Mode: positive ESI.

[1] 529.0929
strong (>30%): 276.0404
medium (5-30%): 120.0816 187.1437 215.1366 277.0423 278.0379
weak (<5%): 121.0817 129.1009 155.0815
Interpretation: Likely formula C10H11N3O3S ([2M+Na]+, ion C20H22N6NaO6S2+). Likely class: Benzene and substituted derivatives. Another ion of the same compound would help confirm this. (p = 0.92). It comes off at 224 s.

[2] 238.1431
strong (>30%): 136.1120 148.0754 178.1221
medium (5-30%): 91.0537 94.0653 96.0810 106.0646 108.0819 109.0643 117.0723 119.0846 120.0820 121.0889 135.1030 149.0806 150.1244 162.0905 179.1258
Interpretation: Likely formula C13H19NO3 ([M+H]+, ion C13H20NO3+). (p = 0.93). It comes off at 305 s.

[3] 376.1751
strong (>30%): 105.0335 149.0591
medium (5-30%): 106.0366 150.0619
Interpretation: Best structure, with high confidence: Triethylene glycol dibenzoate, O=C(OCCOCCOCCOC(=O)c1ccccc1)c1ccccc1 (C20H22O6, [M+NH4]+). Likely class: Benzene and substituted derivatives. (p = 0.97). It comes off at 377 s.
Candidates for C20H22O6 [M+NH4]+, with the chance of each: Triethylene glycol dibenzoate, O=C(OCCOCCOCCOC(=O)c1ccccc1)c1ccccc1, p=0.97 | other, p=0.03

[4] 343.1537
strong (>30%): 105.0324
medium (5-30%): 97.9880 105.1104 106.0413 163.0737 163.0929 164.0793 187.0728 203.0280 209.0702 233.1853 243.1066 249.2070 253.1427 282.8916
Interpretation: Likely formula C20H22O5 ([M+H]+, ion C20H23O5+). (p = 0.91). It comes off at 415 s.
Candidates for C20H22O5 [M+H]+, with the chance of each: 2-(2-benzoyloxypropoxy)propyl benzoate, CC(COC(=O)c1ccccc1)OCC(C)OC(=O)c1ccccc1, p=0.34 | Di(propylene glycol) dibenzoate, CC(COCC(C)OC(=O)c1ccccc1)OC(=O)c1ccccc1, p=0.24 | other, p=0.42

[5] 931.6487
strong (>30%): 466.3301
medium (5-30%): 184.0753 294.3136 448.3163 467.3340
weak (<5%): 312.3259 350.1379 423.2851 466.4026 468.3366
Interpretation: The ion is C46H97N2O12P2+. (p = 0.93). It comes off at 455 s.

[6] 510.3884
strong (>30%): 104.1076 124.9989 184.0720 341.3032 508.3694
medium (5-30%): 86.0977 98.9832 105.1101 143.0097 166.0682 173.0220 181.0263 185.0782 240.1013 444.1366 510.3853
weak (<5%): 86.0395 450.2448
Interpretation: Likely formula C26H56NO6P ([M+H]+, ion C26H57NO6P+). Likely class: Glycerophospholipids. (p = 0.93). It comes off at 457 s.

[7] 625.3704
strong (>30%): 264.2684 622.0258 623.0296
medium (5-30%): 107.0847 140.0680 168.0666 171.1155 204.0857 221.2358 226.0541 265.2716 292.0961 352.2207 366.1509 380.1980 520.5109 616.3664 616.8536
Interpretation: No annotation. It comes off at 483 s.

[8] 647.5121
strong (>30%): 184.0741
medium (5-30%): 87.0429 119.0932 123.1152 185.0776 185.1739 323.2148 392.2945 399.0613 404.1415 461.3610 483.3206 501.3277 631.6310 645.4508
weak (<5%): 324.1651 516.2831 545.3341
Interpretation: SM 30:1;O2, C35H71N2O6P, [M+H]+; sphingomyelin by its class-specific fragments. It comes off at 535 s.

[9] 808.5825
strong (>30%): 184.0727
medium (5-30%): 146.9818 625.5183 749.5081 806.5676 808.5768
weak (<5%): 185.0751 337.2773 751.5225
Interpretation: The ion is C44H84NNaO8P+. Likely class: Glycerophospholipids. Another ion of the same compound would help confirm this. (p = 0.93). It comes off at 568 s.

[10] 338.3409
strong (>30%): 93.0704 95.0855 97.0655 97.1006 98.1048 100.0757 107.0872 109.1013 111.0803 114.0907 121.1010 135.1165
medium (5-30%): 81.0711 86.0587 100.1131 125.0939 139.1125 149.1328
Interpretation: The ion is C22H44NO+. (p = 0.99). It comes off at 592 s.

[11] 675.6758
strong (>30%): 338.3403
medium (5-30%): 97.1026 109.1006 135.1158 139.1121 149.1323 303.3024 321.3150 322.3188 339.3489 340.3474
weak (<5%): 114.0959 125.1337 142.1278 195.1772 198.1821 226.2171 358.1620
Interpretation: The ion is C44H87N2O2+. Likely class: Fatty Acyls. (p = 0.99). It comes off at 592 s.

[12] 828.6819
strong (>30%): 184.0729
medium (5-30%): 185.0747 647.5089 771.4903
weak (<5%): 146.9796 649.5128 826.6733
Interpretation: Likely formula C48H94NO7P ([M+H]+, ion C48H95NO7P+). Likely class: Glycerophospholipids. (p = 0.91). It comes off at 616 s.

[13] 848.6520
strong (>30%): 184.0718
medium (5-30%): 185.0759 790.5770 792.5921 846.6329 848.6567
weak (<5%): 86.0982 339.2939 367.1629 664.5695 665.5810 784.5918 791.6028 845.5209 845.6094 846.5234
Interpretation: Likely formula C50H90NO7P ([M+H]+, ion C50H91NO7P+). Likely class: Glycerophospholipids. (p = 0.91). It comes off at 629 s.

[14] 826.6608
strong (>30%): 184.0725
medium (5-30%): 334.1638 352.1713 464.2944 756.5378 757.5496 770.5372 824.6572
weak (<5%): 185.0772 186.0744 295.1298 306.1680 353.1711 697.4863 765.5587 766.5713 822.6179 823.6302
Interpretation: Unassigned. It comes off at 670 s.

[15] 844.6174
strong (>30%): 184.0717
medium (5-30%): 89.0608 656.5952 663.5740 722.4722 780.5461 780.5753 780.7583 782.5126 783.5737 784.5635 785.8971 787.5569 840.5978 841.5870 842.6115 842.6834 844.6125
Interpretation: The ion is C48H88NNaO7P+. Likely class: Glycerophospholipids. Another ion of the same compound would help confirm this. (p = 0.91). It comes off at 672 s.

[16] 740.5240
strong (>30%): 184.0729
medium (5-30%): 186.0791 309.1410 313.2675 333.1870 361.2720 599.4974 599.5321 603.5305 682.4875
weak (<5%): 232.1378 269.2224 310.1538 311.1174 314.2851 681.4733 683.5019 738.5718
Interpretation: Precursor ion composition C41H75NO8P+; no structure assigned. It comes off at 706 s.

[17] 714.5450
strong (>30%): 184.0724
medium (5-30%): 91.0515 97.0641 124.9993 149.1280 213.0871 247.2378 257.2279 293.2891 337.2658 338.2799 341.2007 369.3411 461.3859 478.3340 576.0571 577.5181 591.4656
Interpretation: ether phosphatidylcholine; PC O-32:3; C40H76NO7P; [M+H]+. Sum composition; the individual chains are not resolved. It comes off at 709 s.

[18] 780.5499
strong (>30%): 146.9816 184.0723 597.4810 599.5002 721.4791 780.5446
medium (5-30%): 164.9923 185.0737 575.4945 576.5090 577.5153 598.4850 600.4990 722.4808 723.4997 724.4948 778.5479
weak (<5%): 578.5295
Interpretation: The ion is C42H80NNaO8P+. Likely class: Glycerophospholipids. (p = 0.98). It comes off at 739 s.

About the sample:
Organism or sample type: Homo sapiens
MS platform: maXis
Preparation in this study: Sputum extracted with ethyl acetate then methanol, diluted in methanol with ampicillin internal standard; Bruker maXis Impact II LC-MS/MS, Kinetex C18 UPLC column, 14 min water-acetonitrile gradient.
Run details: material: sputum; extract: ethyl acetate and methanol; method: Bruker maXis Impact II, C18 reversed-phase LC-MS/MS; clinical group: cystic fibrosis
Project: Longitudinal CF Sputum Samples
